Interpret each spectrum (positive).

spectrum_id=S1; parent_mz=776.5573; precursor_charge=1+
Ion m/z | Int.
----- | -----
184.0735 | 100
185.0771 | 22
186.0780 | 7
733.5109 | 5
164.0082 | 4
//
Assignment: Composition C43H80NNaO7P+; not identified further. Likely class: Glycerophospholipids. Another ion of the same compound would help confirm this.

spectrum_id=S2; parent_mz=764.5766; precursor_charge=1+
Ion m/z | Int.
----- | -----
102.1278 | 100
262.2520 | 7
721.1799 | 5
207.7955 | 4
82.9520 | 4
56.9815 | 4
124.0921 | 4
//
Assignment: No confident match or formula.

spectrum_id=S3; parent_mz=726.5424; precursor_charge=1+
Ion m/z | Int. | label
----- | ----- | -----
164.0087 | 100 | C2H8NNaO4P+
683.4974 | 67 | C37H73NaO7P+ (loss of C2H5N)
726.5369 | 42 | precursor
120.9660 | 36 | 
415.2192 | 15 | 
59.0494 | 14 | C3H7O+
616.3849 | 13 | 
307.2997 | 12 | C21H39O+
563.5427 | 12 | C37H71O3+ (loss of C2H7NNaO4P)
481.7505 | 11 | 
135.1172 | 9 | C10H15+
390.1978 | 9 | 
70.0953 | 8 | 
//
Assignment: Likely formula C39H78NO7P ([M+Na]+, ion C39H78NNaO7P+). Likely class: Glycerophospholipids.

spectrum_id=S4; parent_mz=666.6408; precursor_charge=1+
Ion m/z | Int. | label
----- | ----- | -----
648.6284 | 100 | C42H82NO3+ (loss of H2O)
282.2787 | 37 | C18H36NO+
60.0447 | 36 | C2H6NO+
300.2894 | 34 | C18H38NO2+
630.6196 | 20 | C42H80NO2+ (loss of 2 H2O)
264.2689 | 19 | C18H34N+
666.6369 | 15 | precursor
318.2995 | 14 | C18H40NO3+
265.2521 | 4 | 
88.1119 | 4 | 
223.8404 | 3 | 
//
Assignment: Composition C42H84NO4+; not identified further. Likely class: Sphingolipids.

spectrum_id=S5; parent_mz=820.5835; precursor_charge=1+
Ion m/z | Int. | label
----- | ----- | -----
164.0087 | 100 | C2H8NNaO4P+
679.5689 | 68 | C41H78NO4P+•
777.5335 | 43 | 
820.5765 | 37 | precursor
619.8498 | 12 | 
657.5794 | 12 | 
184.0734 | 12 | 
293.3324 | 12 | 
358.0837 | 12 | 
//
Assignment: Composition C45H84NNaO8P+; not identified further. Likely class: Glycerophospholipids.

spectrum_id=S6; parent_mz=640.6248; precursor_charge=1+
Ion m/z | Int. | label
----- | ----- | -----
622.6140 | 100 | C40H80NO3+ (loss of H2O)
282.2788 | 35 | C18H36NO+
60.0448 | 31 | C2H6NO+
300.2895 | 30 | C18H38NO2+
264.2689 | 14 | C18H34N+
318.3008 | 14 | C18H40NO3+
604.5991 | 13 | 
640.6172 | 8 | precursor
283.2654 | 5 | 
473.8932 | 4 | 
340.3603 | 4 | 
265.2533 | 4 | 
86.0600 | 3 | 
91.0666 | 3 | 
//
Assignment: Composition C40H82NO4+; not identified further. Likely class: Sphingolipids.

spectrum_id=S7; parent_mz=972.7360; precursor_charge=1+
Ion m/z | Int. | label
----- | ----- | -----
264.2686 | 100 | C18H34N+
630.6194 | 30 | C42H80NO2+
282.2797 | 14 | C18H36NO+
612.6093 | 7 | C42H78NO+
252.2696 | 6 | C17H34N+
776.5455 | 5 | 
766.8278 | 4 | 
128.8350 | 4 | 
//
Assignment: Likely formula C54H101NO13 ([M+H]+, ion C54H102NO13+). Likely class: Sphingolipids.

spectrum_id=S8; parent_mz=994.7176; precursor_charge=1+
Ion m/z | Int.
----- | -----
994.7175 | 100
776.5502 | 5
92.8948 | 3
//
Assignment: [M+Na]+ of Hex2Cer 42:2;O2, C54H101NO13. Another ion of the same compound would help confirm this.

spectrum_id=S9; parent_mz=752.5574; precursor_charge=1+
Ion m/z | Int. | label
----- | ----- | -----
709.5139 | 100 | C39H75NaO7P+ (loss of C2H5N)
164.0083 | 100 | C2H8NNaO4P+
752.5573 | 54 | precursor
120.9664 | 33 | 
88.1122 | 20 | C5H14N+
307.2998 | 18 | C21H39O+
611.5347 | 17 | 
589.5522 | 11 | C37H74NaO3+ (loss of C4H6NO4P)
145.9981 | 11 | C2H6NNaO3P+
95.0856 | 11 | C7H11+
441.2315 | 11 | 
121.1012 | 6 | C9H13+
83.0857 | 3 | 
250.2531 | 3 | 
710.5146 | 3 | 
510.2004 | 3 | 
//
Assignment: [M+Na]+ of PE O-36:2, C41H80NO7P. Another ion of the same compound would help confirm this.

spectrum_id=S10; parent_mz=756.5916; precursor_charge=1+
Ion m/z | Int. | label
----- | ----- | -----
365.3051 | 100 | C23H41O3+
392.2924 | 29 | C20H43NO4P+
81.0700 | 6 | C6H9+
294.3160 | 6 | C20H40N+
95.0856 | 5 | C7H11+
83.0856 | 5 | C6H11+
393.3344 | 4 | 
97.1012 | 4 | C7H13+
109.1014 | 4 | 
135.1169 | 3 | 
307.3003 | 3 | 
//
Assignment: Likely formula C43H82NO7P ([M+H]+, ion C43H83NO7P+). Likely class: Glycerophospholipids.

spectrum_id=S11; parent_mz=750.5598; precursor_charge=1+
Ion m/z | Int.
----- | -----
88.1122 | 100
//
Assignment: No confident match or formula.

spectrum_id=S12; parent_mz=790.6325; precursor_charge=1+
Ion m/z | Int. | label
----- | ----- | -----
184.0735 | 100 | C5H15NO4P+
185.0770 | 17 | 
186.0780 | 11 | 
//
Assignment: Composition C44H89NO8P+; not identified further. Likely class: Glycerophospholipids.

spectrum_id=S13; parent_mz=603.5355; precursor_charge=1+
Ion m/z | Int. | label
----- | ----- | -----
603.5355 | 100 | precursor
81.0701 | 20 | C6H9+
83.0855 | 17 | C6H11+
95.0856 | 15 | C7H11+
97.1013 | 15 | C7H13+
109.1012 | 15 | C8H13+
69.0702 | 14 | C5H9+
135.1169 | 13 | C10H15+
121.1012 | 13 | C9H13+
265.2523 | 7 | C18H33O+
406.8124 | 6 | 
259.0171 | 4 | 
111.0813 | 3 | C7H11O+
527.3510 | 3 | 
87.0529 | 3 | 
64.9249 | 3 | 
518.1487 | 3 | 
85.9887 | 3 | 
//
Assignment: Likely formula C39H72O5 ([M+H-H2O]+, ion C39H71O4+). Likely class: Glycerolipids.

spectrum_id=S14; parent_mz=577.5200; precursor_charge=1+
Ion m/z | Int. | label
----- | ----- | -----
577.5177 | 100 | precursor
83.0854 | 21 | C6H11+
109.1009 | 12 | C8H13+
95.0854 | 12 | C7H11+
57.0703 | 9 | C4H9+
239.2365 | 7 | C16H31O+
125.0163 | 6 | 
81.0700 | 6 | C6H9+
357.1823 | 6 | 
71.0856 | 6 | C5H11+
531.1262 | 6 | 
67.0546 | 6 | C5H7+
121.1015 | 5 | C9H13+
77.9955 | 5 | 
123.1171 | 5 | C9H15+
75.0857 | 5 | 
107.8473 | 5 | 
//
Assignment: Likely formula C37H70O5 ([M+H-H2O]+, ion C37H69O4+). Likely class: Glycerolipids.

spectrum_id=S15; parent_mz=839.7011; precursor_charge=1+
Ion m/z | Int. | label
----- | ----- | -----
184.0735 | 100 | C5H15NO4P+
//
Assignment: Lipid: SM 44:3;O2 (C49H95N2O6P, [M+H]+).

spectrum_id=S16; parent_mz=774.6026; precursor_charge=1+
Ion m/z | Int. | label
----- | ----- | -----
633.5815 | 100 | C41H77O4+ (loss of C2H8NO4P)
184.0736 | 84 | C5H15NO4P+
59.0495 | 5 | C3H7O+
95.0854 | 4 | C7H11+
642.7971 | 4 | 
57.0704 | 4 | C4H9+
563.3066 | 4 | 
405.2853 | 4 | 
83.0851 | 4 | 
375.8539 | 4 | 
81.0699 | 4 | 
87.9115 | 3 | 
//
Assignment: Composition C43H85NO8P+; not identified further. Likely class: Glycerophospholipids.

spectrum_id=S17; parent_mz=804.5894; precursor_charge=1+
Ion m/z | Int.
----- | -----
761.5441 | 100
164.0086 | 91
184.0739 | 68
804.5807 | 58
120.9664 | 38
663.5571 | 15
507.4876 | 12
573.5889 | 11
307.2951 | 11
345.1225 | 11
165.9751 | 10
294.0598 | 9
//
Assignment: Not annotated.

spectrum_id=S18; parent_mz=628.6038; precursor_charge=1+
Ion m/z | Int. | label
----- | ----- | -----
262.2530 | 100 | C18H32N+
280.2639 | 15 | C18H34NO+
250.2535 | 12 | C17H32N+
264.2684 | 10 | C18H34N+
628.6019 | 5 | precursor
//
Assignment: Composition C42H78NO2+; not identified further.

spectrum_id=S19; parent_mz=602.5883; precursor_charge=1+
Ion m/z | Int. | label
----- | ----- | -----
262.2528 | 100 | C18H32N+
280.2635 | 12 | C18H34NO+
250.2528 | 11 | C17H32N+
406.8116 | 10 | 
602.5880 | 7 | precursor
264.2683 | 3 | 
//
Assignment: Composition C40H76NO2+; not identified further. Likely class: Fatty Acyls.

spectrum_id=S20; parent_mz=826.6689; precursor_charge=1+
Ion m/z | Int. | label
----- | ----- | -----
184.0734 | 100 | C5H15NO4P+
685.6063 | 10 | 
826.6666 | 4 | precursor
//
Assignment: Lipid: PC O-40:3 (C48H92NO7P, [M+H]+).

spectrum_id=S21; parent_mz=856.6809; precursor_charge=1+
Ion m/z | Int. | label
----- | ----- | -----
184.0735 | 100 | C5H15NO4P+
731.9550 | 6 | 
365.6730 | 5 | 
136.8284 | 4 | 
82.0389 | 4 | 
192.9826 | 4 | 
//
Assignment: Composition C49H95NO8P+; not identified further. Likely class: Glycerophospholipids.

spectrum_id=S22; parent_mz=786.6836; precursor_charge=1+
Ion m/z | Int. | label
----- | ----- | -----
606.6190 | 100 | C40H80NO2+ (loss of C6H12O6)
184.0735 | 96 | C9H12O4+•
284.2957 | 10 | C18H38NO+
624.6335 | 8 | 
607.6210 | 8 | 
118.1192 | 6 | 
620.2054 | 6 | 
340.3573 | 6 | C22H46NO+
267.2007 | 5 | 
//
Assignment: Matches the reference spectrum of HexCer 40:0;O2: C46H91NO8, ion [M+H]+. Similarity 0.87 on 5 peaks.

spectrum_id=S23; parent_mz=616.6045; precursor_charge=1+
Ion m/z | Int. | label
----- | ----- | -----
250.2530 | 100 | C17H32N+
264.2686 | 61 | C18H34N+
420.8125 | 27 | 
402.8038 | 14 | 
268.2635 | 10 | C17H34NO+
282.2798 | 6 | C18H36NO+
238.2532 | 5 | C16H32N+
482.7661 | 5 | 
252.2673 | 5 | 
476.5825 | 5 | 
500.7775 | 4 | 
405.2151 | 4 | 
236.2367 | 4 | C16H30N+
530.1415 | 4 | 
55.9272 | 3 | 
//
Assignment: Composition C41H78NO2+; not identified further.

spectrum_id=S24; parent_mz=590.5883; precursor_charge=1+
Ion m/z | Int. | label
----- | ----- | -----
250.2524 | 100 | C17H32N+
264.2688 | 22 | C18H34N+
236.2370 | 16 | C16H30N+
268.2643 | 8 | C17H34NO+
238.2523 | 8 | C16H32N+
453.5082 | 6 | 
237.2441 | 6 | 
544.5558 | 5 | 
308.9241 | 5 | 
224.7935 | 5 | 
284.1958 | 5 | 
125.8490 | 5 | 
//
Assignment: Likely formula C39H77NO3 ([M+H-H2O]+, ion C39H76NO2+).

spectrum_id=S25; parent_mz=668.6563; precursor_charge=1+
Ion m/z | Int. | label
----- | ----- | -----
650.6451 | 100 | C42H84NO3+ (loss of H2O)
282.2791 | 42 | C18H36NO+
60.0447 | 41 | C2H6NO+
300.2896 | 37 | C18H38NO2+
264.2689 | 24 | C18H34N+
318.3001 | 20 | C18H40NO3+
368.3882 | 15 | C24H50NO+
632.6353 | 13 | C42H82NO2+ (loss of 2 H2O)
668.6582 | 12 | precursor
265.2520 | 7 | C18H33O+
//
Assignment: Composition C42H86NO4+; not identified further. Likely class: Sphingolipids.

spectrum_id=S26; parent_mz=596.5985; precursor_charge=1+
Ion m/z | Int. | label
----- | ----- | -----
578.5881 | 100 | C38H76NO2+ (loss of H2O)
284.2944 | 75 | C18H38NO+
302.3052 | 69 | C18H40NO2+
596.5949 | 69 | precursor
266.2848 | 18 | C18H36N+
312.3255 | 15 | C20H42NO+
60.0447 | 12 | 
103.0787 | 9 | 
183.2293 | 9 | 
74.0380 | 9 | 
//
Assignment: [M+H]+ of Cer 38:0;O2, C38H77NO3; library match, given at the level the spectrum supports. (ceramide). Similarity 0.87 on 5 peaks.

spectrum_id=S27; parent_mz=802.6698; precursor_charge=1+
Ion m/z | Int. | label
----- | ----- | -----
184.0734 | 100 | C5H15NO4P+
//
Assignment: Level 3: PC O-38:1 | C46H92NO7P | [M+H]+.

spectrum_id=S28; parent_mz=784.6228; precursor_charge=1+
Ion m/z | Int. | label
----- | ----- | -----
393.3364 | 100 | C25H45O3+
392.2912 | 40 | C20H43NO4P+
184.0733 | 19 | C5H15NO4P+
774.6755 | 9 | 
213.1873 | 8 | 
117.8677 | 8 | 
217.2658 | 8 | 
//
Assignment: Composition C45H87NO7P+; not identified further. Likely class: Glycerophospholipids.

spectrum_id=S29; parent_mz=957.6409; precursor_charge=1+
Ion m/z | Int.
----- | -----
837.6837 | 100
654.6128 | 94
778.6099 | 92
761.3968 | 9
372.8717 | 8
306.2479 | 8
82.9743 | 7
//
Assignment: No annotation.

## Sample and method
Sample origin: Homo sapiens
Acquired on: Thermo Q Exactive Orbitrap
Study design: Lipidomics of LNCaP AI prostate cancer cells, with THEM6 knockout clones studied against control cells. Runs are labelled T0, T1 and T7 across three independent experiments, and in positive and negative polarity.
Method: positive polarity, reversed-phase C18
Material: LNCaP AI cells
Strain: LNCaP AI
Extract: butanol-methanol (1:1)
This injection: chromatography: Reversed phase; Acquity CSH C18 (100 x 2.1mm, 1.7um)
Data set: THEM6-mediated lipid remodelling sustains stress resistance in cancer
